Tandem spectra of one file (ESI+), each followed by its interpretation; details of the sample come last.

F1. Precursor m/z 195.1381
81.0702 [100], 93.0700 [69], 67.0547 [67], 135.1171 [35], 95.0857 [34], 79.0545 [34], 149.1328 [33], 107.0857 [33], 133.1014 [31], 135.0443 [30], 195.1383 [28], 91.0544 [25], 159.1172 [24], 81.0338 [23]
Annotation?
Main product ions: 135.1171 C10H15+, 95.0857 C7H11+, 93.0700 C7H9+, 81.0702 C6H9+, 79.0545 C6H7+, 67.0547 C5H7+. Composition C12H19O2+; not identified further. RT 199 s.

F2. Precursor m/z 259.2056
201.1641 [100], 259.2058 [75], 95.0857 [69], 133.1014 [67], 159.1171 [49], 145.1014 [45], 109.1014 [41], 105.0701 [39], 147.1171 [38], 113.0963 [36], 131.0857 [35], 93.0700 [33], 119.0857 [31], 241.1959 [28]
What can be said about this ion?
Fragments: 201.1641 C15H21+, 133.1014 C10H13+, 95.0857 C7H11+. Composition C18H27O+; not identified further. RT 200 s.

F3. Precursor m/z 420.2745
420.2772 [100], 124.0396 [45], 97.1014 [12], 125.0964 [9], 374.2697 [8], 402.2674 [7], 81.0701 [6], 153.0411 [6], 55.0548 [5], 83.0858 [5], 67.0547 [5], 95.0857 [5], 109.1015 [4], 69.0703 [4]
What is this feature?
Fragment formulas: 125.0964 C8H13O+, 124.0396 C6H6NO2+, 97.1014 C7H13+. Ion C24H38NO5+, likely [M+H]+ of C24H37NO5; structure open. RT 201 s.
Possible structures for C24H37NO5 [M+H]+ (probability): 24% 5-(hexadecanoylamino)benzene-1,3-dicarboxylic acid, CCCCCCCCCCCCCCCC(=O)Nc1cc(C(=O)O)cc(C(=O)O)c1; 76% not listed

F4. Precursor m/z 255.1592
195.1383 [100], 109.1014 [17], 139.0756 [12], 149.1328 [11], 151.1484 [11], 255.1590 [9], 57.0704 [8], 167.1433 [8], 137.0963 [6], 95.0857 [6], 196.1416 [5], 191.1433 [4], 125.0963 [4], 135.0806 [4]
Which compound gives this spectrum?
Fragment formulas: 195.1383 C12H19O2+, 109.1014 C8H13+. Ion C14H23O4+, likely [M+H]+ of C14H22O4; structure open. RT 202 s.

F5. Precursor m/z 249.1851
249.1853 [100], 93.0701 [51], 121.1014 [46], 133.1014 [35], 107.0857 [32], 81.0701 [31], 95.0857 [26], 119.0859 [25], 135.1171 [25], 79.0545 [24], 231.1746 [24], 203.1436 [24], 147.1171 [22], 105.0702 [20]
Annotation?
Fragment formulas: 133.1014 C10H13+, 121.1014 C9H13+, 107.0857 C8H11+, 95.0857 C7H11+, 93.0701 C7H9+, 81.0701 C6H9+. Composition C16H25O2+; not identified further. RT 203 s.

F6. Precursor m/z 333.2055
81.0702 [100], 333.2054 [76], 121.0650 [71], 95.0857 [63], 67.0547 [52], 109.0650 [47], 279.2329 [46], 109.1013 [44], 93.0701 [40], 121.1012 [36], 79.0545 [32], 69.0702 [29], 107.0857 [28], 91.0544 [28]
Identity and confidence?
Main product ions: 121.0650 C8H9O+, 95.0857 C7H11+, 81.0702 C6H9+, 67.0547 C5H7+. The ion is best explained as C20H29O4+. RT 204 s.

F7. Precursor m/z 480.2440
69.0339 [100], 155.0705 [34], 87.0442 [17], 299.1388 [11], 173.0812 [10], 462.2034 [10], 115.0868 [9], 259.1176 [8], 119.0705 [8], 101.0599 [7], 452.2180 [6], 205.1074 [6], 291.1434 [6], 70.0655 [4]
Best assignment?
Fragment formulas: 155.0705 C8H11O3+, 87.0442 C4H7O2+, 69.0339 C4H5O+. Ion C21H38NO11+, likely [M+NH4]+ of C21H34O11; structure open. Class: Carboxylic acids and derivatives. RT 205 s.
Possible structures for C21H34O11 [M+NH4]+ (probability): 20% COC(=O)CC(C)OC(=O)CC(C)OC(=O)CC(C)OC(=O)CC(C)OC(=O)CC(C)O (in silico); 80% not listed

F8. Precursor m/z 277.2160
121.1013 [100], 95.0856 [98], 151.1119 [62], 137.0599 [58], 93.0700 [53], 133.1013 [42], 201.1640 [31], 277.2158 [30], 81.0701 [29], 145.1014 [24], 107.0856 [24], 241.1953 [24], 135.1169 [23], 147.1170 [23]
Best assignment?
Assigned ions: 151.1119 C10H15O+, 137.0599 C8H9O2+, 121.1013 C9H13+, 95.0856 C7H11+. The ion is best explained as C18H29O2+. RT 209 s.

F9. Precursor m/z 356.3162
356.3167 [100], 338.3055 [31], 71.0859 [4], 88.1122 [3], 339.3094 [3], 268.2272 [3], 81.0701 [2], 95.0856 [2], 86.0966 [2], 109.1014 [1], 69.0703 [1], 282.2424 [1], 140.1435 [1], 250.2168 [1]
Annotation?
Main product ions: 338.3055 C21H40NO2+, 71.0859 C5H11+. Ion C21H42NO3+, likely [M+H]+ of C21H41NO3; structure open. Class: Fatty Acyls. RT 209 s.

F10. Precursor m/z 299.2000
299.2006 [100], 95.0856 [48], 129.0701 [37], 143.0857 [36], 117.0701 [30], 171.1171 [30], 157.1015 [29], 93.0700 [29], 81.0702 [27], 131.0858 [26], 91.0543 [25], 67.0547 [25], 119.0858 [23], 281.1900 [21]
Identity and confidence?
Composition C20H27O2+; not identified further. RT 209 s.

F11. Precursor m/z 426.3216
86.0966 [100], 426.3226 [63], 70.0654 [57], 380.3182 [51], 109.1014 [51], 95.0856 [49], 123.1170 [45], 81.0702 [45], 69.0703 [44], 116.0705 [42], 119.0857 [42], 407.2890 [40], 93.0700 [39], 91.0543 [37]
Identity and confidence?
Fragments: 380.3182 C23H42NO3+, 109.1014 C8H13+, 86.0966 C5H12N+, 70.0654 C4H8N+. Ion C24H44NO5+, likely [M+H]+ of C24H43NO5; structure open. RT 211 s.

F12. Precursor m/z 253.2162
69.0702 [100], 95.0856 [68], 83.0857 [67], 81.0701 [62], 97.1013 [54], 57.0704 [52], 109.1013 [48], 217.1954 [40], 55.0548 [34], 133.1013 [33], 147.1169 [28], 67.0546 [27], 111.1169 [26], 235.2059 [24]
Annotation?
Assigned ions: 95.0856 C7H11+, 83.0857 C6H11+, 81.0701 C6H9+, 69.0702 C5H9+. Composition C16H29O2+; not identified further. Class: Fatty Acyls. RT 212 s.

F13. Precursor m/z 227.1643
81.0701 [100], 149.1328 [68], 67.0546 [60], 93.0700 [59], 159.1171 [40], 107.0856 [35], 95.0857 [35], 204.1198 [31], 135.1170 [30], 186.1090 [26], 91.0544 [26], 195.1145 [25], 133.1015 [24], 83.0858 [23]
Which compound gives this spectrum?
Fragment formulas: 149.1328 C11H17+, 93.0700 C7H9+, 81.0701 C6H9+, 67.0546 C5H7+. Composition C13H23O3+; not identified further. Class: Fatty Acyls. RT 214 s.

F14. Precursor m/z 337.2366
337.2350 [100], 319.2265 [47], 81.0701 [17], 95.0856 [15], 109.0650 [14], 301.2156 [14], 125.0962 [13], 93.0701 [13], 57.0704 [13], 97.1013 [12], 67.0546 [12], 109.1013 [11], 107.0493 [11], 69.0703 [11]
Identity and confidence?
Not annotated. RT 214 s.

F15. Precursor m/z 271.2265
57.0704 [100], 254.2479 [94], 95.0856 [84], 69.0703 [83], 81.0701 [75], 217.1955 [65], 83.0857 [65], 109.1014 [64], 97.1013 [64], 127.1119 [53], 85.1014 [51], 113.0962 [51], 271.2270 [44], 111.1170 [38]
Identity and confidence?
Peaks explained: 95.0856 C7H11+, 81.0701 C6H9+, 69.0703 C5H9+, 57.0704 C4H9+. Composition C16H31O3+; not identified further. Class: Fatty Acyls. RT 214 s.

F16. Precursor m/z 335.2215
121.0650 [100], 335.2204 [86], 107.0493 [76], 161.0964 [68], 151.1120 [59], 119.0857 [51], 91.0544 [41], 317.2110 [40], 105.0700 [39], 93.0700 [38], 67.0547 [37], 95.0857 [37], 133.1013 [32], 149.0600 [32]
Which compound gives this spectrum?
Peaks explained: 161.0964 C11H13O+, 121.0650 C8H9O+, 107.0493 C7H7O+. Composition C20H31O4+; not identified further. RT 215 s.

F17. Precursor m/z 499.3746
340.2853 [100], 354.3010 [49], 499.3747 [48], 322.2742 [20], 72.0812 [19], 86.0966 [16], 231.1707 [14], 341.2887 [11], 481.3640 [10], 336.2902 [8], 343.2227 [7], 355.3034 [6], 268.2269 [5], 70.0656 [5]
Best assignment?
Fragment formulas: 354.3010 C21H40NO3+, 340.2853 C20H38NO3+, 322.2742 C20H36NO2+. Ion C27H51N2O6+, likely [M+H]+ of C27H50N2O6; structure open. RT 216 s.

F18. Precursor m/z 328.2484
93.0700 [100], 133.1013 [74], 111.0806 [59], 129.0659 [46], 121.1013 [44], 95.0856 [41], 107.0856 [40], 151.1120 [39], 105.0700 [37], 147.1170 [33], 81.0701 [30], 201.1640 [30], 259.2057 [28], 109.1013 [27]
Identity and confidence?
Peaks explained: 133.1013 C10H13+, 111.0806 C7H11O+, 93.0700 C7H9+. Ion C18H34NO4+, likely [M+NH4]+ of C18H30O4; structure open. Class: Prenol lipids. RT 217 s.

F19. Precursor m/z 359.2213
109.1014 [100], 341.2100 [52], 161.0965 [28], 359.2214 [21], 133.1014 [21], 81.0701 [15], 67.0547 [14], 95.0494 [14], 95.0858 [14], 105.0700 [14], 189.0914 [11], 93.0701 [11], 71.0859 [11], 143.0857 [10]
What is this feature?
Fragment formulas: 341.2100 C22H29O3+, 109.1014 C8H13+. Composition C22H31O4+; not identified further. RT 218 s.

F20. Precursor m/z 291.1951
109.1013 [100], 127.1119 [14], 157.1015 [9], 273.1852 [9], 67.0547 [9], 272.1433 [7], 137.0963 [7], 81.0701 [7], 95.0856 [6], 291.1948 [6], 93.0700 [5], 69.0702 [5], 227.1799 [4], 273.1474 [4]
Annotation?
Assigned ions: 273.1852 C18H25O2+, 157.1015 C12H13+, 137.0963 C9H13O+, 127.1119 C8H15O+, 109.1013 C8H13+, 67.0547 C5H7+. Composition C18H27O3+; not identified further. RT 219 s.

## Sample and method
Source given for the study: environmental samples
Acquired on: Q Exactive
Preparation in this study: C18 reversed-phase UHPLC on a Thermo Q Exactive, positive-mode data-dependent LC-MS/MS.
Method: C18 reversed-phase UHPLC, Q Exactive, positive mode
Title: EMP 500 Metabolomics
